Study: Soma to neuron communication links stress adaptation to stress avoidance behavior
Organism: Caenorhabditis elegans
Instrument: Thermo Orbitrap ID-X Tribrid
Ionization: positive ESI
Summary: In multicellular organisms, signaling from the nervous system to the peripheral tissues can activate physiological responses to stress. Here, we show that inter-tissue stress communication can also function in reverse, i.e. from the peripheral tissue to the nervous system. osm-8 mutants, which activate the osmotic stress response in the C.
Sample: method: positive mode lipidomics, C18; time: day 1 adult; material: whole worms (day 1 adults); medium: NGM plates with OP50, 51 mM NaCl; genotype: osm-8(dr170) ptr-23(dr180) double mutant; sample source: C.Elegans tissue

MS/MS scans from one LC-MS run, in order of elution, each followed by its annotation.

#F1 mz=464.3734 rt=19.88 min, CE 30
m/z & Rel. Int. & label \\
74.096 & 999 & C4H12N+ \\
88.112 & 323 & C5H14N+ \\
102.128 & 97 & C6H16N+ \\
188.197 & 74 &  \\
Annotation: Ion formula C28H50NO4+; adduct and structure open.

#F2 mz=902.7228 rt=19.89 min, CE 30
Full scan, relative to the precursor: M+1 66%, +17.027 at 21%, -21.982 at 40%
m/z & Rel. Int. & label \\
95.085 & 752 & C7H11+ \\
105.070 & 619 & C8H9+ \\
117.070 & 617 & C9H9+ \\
119.085 & 878 & C9H11+ \\
121.101 & 636 & C9H13+ \\
131.085 & 846 & C10H11+ \\
133.101 & 614 & C10H13+ \\
201.164 & 756 & C15H21+ \\
297.242 & 694 & C18H33O3+ \\
583.472 & 999 & C38H63O4+ \\
Annotation: triacylglycerol; TG 55:10; C58H92O6; [M+NH4]+.

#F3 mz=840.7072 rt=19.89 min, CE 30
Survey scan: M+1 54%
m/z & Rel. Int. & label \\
95.085 & 666 & C7H11+ \\
109.101 & 491 & C8H13+ \\
119.085 & 373 & C9H11+ \\
121.101 & 590 & C9H13+ \\
135.117 & 485 & C10H15+ \\
161.132 & 589 & C12H17+ \\
541.425 & 510 & C35H57O4+ \\
547.472 & 999 & C35H63O4+ \\
569.456 & 503 & C37H61O4+ \\
597.488 & 629 & C39H65O4+ \\
Annotation: Lipid: TG 50:6 (C53H90O6, [M+NH4]+).

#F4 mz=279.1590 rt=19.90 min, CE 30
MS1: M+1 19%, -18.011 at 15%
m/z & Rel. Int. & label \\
115.104 & 53 &  \\
149.023 & 999 & C8H5O3+ \\
175.873 & 58 &  \\
250.295 & 56 &  \\
Annotation: Ion formula C16H23O4+; adduct and structure open.
Ranked candidates for C16H22O4 [M+H]+: 0.26 Dibutyl phthalate, CCCCOC(=O)c1ccccc1C(=O)OCCCC | 0.06 Octyl hydrogen phthalate, CCCCCCCCOC(=O)c1ccccc1C(=O)O | 0.05 Diisobutyl phthalate, CC(C)COC(=O)c1ccccc1C(=O)OCC(C)C | 0.63 not listed

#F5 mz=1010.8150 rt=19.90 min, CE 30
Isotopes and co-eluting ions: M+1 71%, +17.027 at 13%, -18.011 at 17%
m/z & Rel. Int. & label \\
109.101 & 66 & C8H13+ \\
121.101 & 40 &  \\
123.117 & 34 &  \\
265.254 & 36 &  \\
267.271 & 37 &  \\
310.310 & 341 & C20H40NO+ \\
589.519 & 113 & C38H69O4+ \\
603.534 & 999 & C39H71O4+ \\
604.536 & 93 &  \\
617.548 & 116 & C40H73O4+ \\
Annotation: Ion C59H113NO9P+, likely [M+H]+ of C59H112NO9P; structure open.
Ranked candidates for C59H112NO9P [M+H]+: 0.44 CCCCCCCCC=CCCCCCCCC(=O)OCC(COP(=O)(O)OCCNC(=O)CCCCCCCCCCCCCCCCC)OC(=O)CCCCCCCC=CCCCCCCCC | 0.56 not listed

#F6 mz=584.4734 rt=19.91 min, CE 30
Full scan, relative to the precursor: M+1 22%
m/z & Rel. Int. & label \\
66.898 & 149 &  \\
88.112 & 288 &  \\
89.059 & 902 & C4H9O2+ \\
102.128 & 207 &  \\
133.086 & 999 & C6H13O3+ \\
177.112 & 395 & C8H17O4+ \\
333.962 & 165 &  \\
371.227 & 157 & C16H35O9+ \\
549.391 & 157 &  \\
Annotation: Ion formula C30H66NO9+; adduct and structure open. Likely class: Organooxygen compounds.

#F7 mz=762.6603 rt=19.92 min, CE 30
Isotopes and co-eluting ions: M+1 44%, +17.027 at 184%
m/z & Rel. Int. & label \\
81.070 & 68 & C6H9+ \\
83.086 & 79 & C6H11+ \\
95.086 & 89 & C7H11+ \\
102.128 & 999 &  \\
123.117 & 70 & C9H15+ \\
465.394 & 131 & C29H53O4+ \\
479.410 & 64 &  \\
493.428 & 71 &  \\
507.441 & 65 & C32H59O4+ \\
561.487 & 68 & C36H65O4+ \\
Annotation: Ion formula C47H88NO6+; adduct and structure open. Likely class: Glycerolipids.

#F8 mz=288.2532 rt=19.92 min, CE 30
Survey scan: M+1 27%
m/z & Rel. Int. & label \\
88.076 & 629 & C4H10NO+ \\
106.086 & 999 & C4H12NO2+ \\
217.877 & 83 &  \\
227.201 & 252 & C14H27O2+ (C2H7NO lost) \\
288.254 & 180 & precursor \\
Annotation: [M+H]+ of C16H33NO3: Lauryl diethanolamide, CCCCCCCCCCCC(=O)N(CCO)CCO, or an isomer much like it.
Ranked candidates for C16H33NO3 [M+H]+: 0.16 Lauryl diethanolamide, CCCCCCCCCCCC(=O)N(CCO)CCO | 0.84 not listed

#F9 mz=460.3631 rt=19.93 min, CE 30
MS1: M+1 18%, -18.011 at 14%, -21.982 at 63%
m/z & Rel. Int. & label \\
53.062 & 138 &  \\
59.060 & 229 &  \\
88.112 & 999 &  \\
102.128 & 405 &  \\
119.085 & 492 & C9H11+ \\
159.065 & 860 & C7H11O4+ \\
383.315 & 654 & C23H43O4+ (C2H7NO2 lost) \\
Annotation: Ion formula C25H50NO6+; adduct and structure open.

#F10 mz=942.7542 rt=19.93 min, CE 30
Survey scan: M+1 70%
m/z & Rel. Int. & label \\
105.070 & 401 & C8H9+ \\
107.085 & 334 & C8H11+ \\
117.070 & 360 & C9H9+ \\
119.085 & 485 & C9H11+ \\
121.101 & 386 & C9H13+ \\
131.085 & 439 & C10H11+ \\
133.101 & 429 & C10H13+ \\
201.164 & 403 & C15H21+ \\
337.274 & 330 & C21H37O3+ \\
623.503 & 999 & C41H67O4+ \\
Annotation: Ion formula C61H100NO6+; adduct and structure open. Likely class: Glycerolipids.

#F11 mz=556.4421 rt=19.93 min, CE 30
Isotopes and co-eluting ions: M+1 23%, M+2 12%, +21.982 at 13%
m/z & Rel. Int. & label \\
88.112 & 295 &  \\
89.060 & 999 & C4H9O2+ \\
133.086 & 946 & C6H13O3+ \\
371.229 & 208 &  \\
Annotation: Ion formula C28H62NO9+; adduct and structure open. Likely class: Organooxygen compounds.

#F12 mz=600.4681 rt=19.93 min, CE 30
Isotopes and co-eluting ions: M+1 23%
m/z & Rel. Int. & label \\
88.112 & 342 &  \\
89.060 & 999 & C4H9O2+ \\
102.128 & 227 &  \\
133.086 & 935 & C6H13O3+ \\
177.113 & 343 &  \\
274.085 & 137 &  \\
415.253 & 327 & C18H39O10+ \\
Annotation: Ion formula C30H66NO10+; adduct and structure open.

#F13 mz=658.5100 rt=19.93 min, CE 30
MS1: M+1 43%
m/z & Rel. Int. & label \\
87.044 & 174 & C4H7O2+ \\
88.112 & 336 &  \\
89.059 & 999 & C4H9O2+ \\
131.143 & 116 & C8H19O+ \\
133.086 & 852 & C6H13O3+ \\
177.113 & 196 &  \\
344.866 & 119 &  \\
Annotation: Ion formula C33H72NO11+; adduct and structure open. Likely class: Organooxygen compounds.

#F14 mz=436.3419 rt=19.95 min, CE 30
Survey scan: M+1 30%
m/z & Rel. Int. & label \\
71.085 & 88 & C5H11+ \\
74.096 & 95 &  \\
88.112 & 142 &  \\
149.023 & 999 & C8H5O3+ \\
167.034 & 260 & C8H7O4+ \\
Annotation: Ion C26H46NO4+, likely [M+NH4]+ of C26H42O4; structure open. Likely class: Benzene and substituted derivatives.

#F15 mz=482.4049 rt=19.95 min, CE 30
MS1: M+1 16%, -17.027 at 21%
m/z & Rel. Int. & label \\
88.112 & 231 &  \\
89.059 & 999 &  \\
102.082 & 107 &  \\
102.127 & 195 &  \\
133.086 & 945 &  \\
177.112 & 269 &  \\
195.123 & 117 &  \\
204.796 & 111 &  \\
283.175 & 578 & C12H27O7+ \\
430.065 & 125 &  \\
Annotation: Ion formula C25H56NO7+; adduct and structure open. Likely class: Organooxygen compounds.

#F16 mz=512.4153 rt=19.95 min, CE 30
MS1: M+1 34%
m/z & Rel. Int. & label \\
59.060 & 146 &  \\
75.890 & 125 &  \\
88.112 & 339 &  \\
89.059 & 871 & C4H9O2+ \\
102.127 & 157 &  \\
133.086 & 999 & C6H13O3+ \\
171.883 & 127 &  \\
177.113 & 205 & C8H17O4+ \\
256.264 & 181 & C16H34NO+ \\
327.202 & 288 &  \\
Annotation: Ion formula C26H58NO8+; adduct and structure open. Likely class: Organooxygen compounds.

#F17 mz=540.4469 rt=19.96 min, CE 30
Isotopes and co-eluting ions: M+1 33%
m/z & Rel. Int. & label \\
88.112 & 401 &  \\
89.060 & 999 &  \\
102.127 & 172 &  \\
133.086 & 845 &  \\
177.113 & 218 &  \\
256.263 & 199 & C16H34NO+ \\
274.766 & 145 &  \\
327.200 & 234 & C14H31O8+ \\
Annotation: Ion formula C28H62NO8+; adduct and structure open. Likely class: Organooxygen compounds.

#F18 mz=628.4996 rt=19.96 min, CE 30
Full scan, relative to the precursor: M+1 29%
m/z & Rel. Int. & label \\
87.044 & 158 & C4H7O2+ \\
88.112 & 208 &  \\
89.060 & 999 & C4H9O2+ \\
95.028 & 152 &  \\
133.086 & 727 & C6H13O3+ \\
133.985 & 162 &  \\
177.112 & 163 & C8H17O4+ \\
Annotation: Ion formula C32H70NO10+; adduct and structure open. Likely class: Organooxygen compounds.

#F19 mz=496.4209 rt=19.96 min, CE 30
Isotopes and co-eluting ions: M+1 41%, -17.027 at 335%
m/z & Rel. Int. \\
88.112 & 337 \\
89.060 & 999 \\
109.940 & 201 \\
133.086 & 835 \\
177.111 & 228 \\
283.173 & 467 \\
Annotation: Ion formula C26H58NO7+; adduct and structure open.

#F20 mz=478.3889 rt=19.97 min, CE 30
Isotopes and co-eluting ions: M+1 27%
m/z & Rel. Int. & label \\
88.112 & 999 & C5H14N+ \\
Annotation: Ion formula C29H52NO4+; adduct and structure open.
